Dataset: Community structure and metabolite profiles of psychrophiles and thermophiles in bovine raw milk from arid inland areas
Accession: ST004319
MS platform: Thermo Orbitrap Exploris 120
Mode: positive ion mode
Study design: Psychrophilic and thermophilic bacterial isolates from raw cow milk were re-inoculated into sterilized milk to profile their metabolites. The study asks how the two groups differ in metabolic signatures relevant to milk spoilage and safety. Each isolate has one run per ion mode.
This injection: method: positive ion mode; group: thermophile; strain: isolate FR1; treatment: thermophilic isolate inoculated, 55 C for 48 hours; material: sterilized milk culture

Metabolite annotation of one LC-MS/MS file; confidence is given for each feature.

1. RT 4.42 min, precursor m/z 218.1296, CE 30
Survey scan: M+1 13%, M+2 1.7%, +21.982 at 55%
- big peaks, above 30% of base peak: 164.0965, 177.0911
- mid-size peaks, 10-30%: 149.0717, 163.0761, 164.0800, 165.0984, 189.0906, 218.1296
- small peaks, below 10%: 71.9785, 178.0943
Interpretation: Unknown.

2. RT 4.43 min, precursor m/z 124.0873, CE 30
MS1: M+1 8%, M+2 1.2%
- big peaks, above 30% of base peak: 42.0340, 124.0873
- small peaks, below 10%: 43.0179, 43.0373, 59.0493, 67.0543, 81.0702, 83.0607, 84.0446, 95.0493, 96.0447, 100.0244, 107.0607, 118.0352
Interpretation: Ion C6H10N3+, likely [M+H]+ of C6H9N3; structure open.
Peaks: 42.0340: C2H4N+ loss of C4H6N2; 83.0607: C4H7N2+ loss of C2H3N; 124.0873: C6H10N3+ (precursor)
Structure candidates for C6H9N3 [M+H]+, most likely first: 2,4,6-trimethyl-1,3,5-triazine, Cc1nc(C)nc(C)n1 43%; 3,3'-Iminobispropanenitrile, N#CCCNCCC#N 10%; 2,5-dimethylpyrimidin-4-amine, Cc1ncc(C)c(N)n1 3%; not listed 44%

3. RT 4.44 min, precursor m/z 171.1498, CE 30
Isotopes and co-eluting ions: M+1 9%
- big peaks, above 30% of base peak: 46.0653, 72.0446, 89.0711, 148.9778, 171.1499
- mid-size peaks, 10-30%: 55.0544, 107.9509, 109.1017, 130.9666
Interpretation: Ion C9H19N2O+, likely [M+H]+ of C9H18N2O; structure open.
Peaks: 46.0653: C2H8N+; 55.0544: C4H7+; 72.0446: C3H6NO+ loss of C6H13N; 89.0711: C3H9N2O+ loss of C6H10; 109.1017: C8H13+ loss of CH6N2O; 171.1499: C9H19N2O+ (precursor)
Structure candidates for C9H18N2O [M+H]+, most likely first: 3-Cyclohexyl-1,1-dimethylurea, CN(C)C(=O)NC1CCCCC1 37%; not listed 63%

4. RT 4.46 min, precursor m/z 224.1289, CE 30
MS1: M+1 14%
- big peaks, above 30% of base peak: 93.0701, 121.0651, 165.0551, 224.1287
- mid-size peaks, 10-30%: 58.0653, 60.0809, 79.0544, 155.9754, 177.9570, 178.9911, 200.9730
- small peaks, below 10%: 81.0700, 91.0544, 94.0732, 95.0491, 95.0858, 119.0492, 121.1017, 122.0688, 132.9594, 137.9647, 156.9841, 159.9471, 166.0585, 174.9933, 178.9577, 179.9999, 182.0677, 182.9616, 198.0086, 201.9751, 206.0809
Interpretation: The ion is C12H18NO3+.
Peaks: 58.0653: C3H8N+; 60.0809: C3H10N+; 79.0544: C6H7+; 93.0701: C7H9+; 121.0651: C8H9O+; 165.0551: C9H9O3+ loss of C3H9N; 224.1287: C12H18NO3+ (precursor)

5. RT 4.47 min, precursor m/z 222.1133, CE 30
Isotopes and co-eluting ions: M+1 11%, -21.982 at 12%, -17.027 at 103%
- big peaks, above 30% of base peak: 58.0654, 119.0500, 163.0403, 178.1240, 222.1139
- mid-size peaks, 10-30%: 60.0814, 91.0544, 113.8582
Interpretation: The ion is C12H16NO3+.
Peaks: 58.0654: C3H8N+; 60.0814: C3H10N+; 91.0544: C7H7+; 119.0500: C8H7O+; 163.0403: C9H7O3+ loss of C3H9N; 178.1240: C11H16NO+ loss of CO2; 222.1139: C12H16NO3+ (precursor)
Structure candidates for C12H16NO3 [M]+, most likely first: C[N+](C)(C)CC(=O)c1ccc(C(=O)O)cc1 (in silico) 9%; C[N+](C)(C)C(C(=O)O)C(=O)c1ccccc1 (in silico) 7%; not listed 84%

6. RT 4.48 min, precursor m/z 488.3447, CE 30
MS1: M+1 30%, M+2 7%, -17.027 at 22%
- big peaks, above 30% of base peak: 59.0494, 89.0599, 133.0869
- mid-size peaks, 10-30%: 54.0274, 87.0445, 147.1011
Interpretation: Ion C22H50NO10+, likely [M+NH4]+ of C22H46O10; structure open.
Peaks: 59.0494: C3H7O+; 87.0445: C4H7O2+; 89.0599: C4H9O2+; 133.0869: C6H13O3+; 147.1011: C7H15O3+
Structure candidates for C22H46O10 [M+NH4]+, most likely first: CCCOCCOCCOCCOCCOCCOCCOCCOCCOCCOC 28%; COCCOCCOCCOCCOCCOCCOCCOCCOCCOC(C)C 11%; not listed 61%

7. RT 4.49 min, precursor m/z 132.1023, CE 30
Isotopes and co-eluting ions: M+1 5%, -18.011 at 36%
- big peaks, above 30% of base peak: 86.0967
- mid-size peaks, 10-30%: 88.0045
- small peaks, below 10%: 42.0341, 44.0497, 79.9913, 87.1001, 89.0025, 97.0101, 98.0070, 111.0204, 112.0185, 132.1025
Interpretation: Ion C6H14NO2+, likely [M+H]+ of C6H13NO2; structure open.
Peaks: 44.0497: C2H6N+ loss of C4H8O2; 86.0967: C5H12N+ loss of CH2O2; 132.1025: C6H14NO2+ (precursor)
Structure candidates for C6H13NO2 [M+H]+, most likely first: Leucine, CC(C)CC(N)C(=O)O 13%; Isoleucine, CCC(C)C(N)C(=O)O 6%; Norleucine, CCCCC(N)C(=O)O 4%; not listed 77%

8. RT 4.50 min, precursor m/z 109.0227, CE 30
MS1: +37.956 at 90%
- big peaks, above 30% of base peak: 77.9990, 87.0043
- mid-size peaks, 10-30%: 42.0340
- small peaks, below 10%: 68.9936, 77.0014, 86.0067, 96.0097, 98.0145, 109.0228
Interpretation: Not annotated.

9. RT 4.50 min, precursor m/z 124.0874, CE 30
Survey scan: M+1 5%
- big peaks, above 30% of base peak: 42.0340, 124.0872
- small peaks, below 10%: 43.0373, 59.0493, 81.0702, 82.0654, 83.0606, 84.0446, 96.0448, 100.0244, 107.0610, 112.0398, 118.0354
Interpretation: The ion is C6H10N3+.
Peaks: 42.0340: C2H4N+ loss of C4H6N2; 83.0606: C4H7N2+ loss of C2H3N; 124.0872: C6H10N3+ (precursor)

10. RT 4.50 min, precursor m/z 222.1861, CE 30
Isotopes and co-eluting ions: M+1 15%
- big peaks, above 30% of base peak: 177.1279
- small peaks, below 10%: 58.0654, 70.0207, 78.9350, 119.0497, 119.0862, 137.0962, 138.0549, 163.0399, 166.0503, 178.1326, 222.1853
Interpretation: The ion is C14H24NO+.
Peaks: 58.0654: C3H8N+; 119.0497: C8H7O+; 177.1279: C12H17O+ loss of C2H7N; 222.1853: C14H24NO+ (precursor)

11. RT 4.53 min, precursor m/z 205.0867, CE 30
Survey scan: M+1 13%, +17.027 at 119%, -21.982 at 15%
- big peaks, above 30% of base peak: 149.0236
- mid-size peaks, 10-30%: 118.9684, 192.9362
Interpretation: The ion is C12H13O3+.
Peaks: 149.0236: C8H5O3+ loss of C4H8

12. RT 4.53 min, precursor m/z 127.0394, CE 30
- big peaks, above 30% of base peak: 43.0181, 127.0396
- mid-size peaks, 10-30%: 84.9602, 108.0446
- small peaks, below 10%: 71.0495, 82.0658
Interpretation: The ion is C6H7O3+. Likely class: Pyrans.
Peaks: 43.0181: C2H3O+ loss of C4H4O2; 71.0495: C4H7O+ loss of C2O2; 127.0396: C6H7O3+ (precursor)

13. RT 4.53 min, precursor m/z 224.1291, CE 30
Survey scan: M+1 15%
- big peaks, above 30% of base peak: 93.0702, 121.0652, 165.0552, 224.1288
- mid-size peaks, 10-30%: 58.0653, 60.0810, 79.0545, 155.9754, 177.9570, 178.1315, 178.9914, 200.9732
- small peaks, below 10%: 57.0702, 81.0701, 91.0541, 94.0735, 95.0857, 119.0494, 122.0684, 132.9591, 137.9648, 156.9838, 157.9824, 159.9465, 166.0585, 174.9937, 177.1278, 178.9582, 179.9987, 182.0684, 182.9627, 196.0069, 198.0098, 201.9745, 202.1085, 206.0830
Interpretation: The ion is C12H18NO3+.
Peaks: 58.0653: C3H8N+; 60.0810: C3H10N+; 79.0545: C6H7+; 93.0702: C7H9+; 121.0652: C8H9O+; 165.0552: C9H9O3+ loss of C3H9N; 224.1288: C12H18NO3+ (precursor)

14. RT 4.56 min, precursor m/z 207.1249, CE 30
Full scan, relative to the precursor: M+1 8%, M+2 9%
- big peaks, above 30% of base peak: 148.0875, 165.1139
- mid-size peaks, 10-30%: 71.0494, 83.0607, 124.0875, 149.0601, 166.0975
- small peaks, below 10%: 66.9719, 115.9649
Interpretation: The ion is C10H15N4O+.
Peaks: 71.0494: C4H7O+; 83.0607: C4H7N2+; 124.0875: C6H10N3+ loss of C4H5NO; 148.0875: C8H10N3+ loss of C2H5NO; 165.1139: C8H13N4+ loss of C2H2O; 166.0975: C8H12N3O+ loss of C2H3N

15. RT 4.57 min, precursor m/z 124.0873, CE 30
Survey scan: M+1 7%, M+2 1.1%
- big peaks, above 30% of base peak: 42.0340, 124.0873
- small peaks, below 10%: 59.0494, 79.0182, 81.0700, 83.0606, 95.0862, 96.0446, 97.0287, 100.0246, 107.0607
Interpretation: The ion is C6H10N3+.
Peaks: 42.0340: C2H4N+ loss of C4H6N2; 83.0606: C4H7N2+ loss of C2H3N; 124.0873: C6H10N3+ (precursor)

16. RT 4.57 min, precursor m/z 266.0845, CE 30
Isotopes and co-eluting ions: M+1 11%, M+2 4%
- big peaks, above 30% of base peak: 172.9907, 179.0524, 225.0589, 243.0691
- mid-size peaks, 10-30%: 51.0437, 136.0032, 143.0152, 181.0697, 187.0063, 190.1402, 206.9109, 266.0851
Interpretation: Unassigned.

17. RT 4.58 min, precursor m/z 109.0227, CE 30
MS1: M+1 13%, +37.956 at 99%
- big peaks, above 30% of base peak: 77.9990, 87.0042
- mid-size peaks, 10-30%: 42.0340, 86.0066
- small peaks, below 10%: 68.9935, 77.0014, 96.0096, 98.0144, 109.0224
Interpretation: No annotation.

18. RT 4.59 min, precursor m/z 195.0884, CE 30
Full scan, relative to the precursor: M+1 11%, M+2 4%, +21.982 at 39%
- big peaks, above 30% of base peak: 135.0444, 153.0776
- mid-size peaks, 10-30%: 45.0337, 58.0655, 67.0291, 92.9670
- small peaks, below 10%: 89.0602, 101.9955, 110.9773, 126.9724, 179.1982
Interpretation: The ion is C8H11N4O2+.
Peaks: 45.0337: C2H5O+; 58.0655: C3H8N+; 67.0291: C3H3N2+; 153.0776: C6H9N4O+ loss of C2H2O
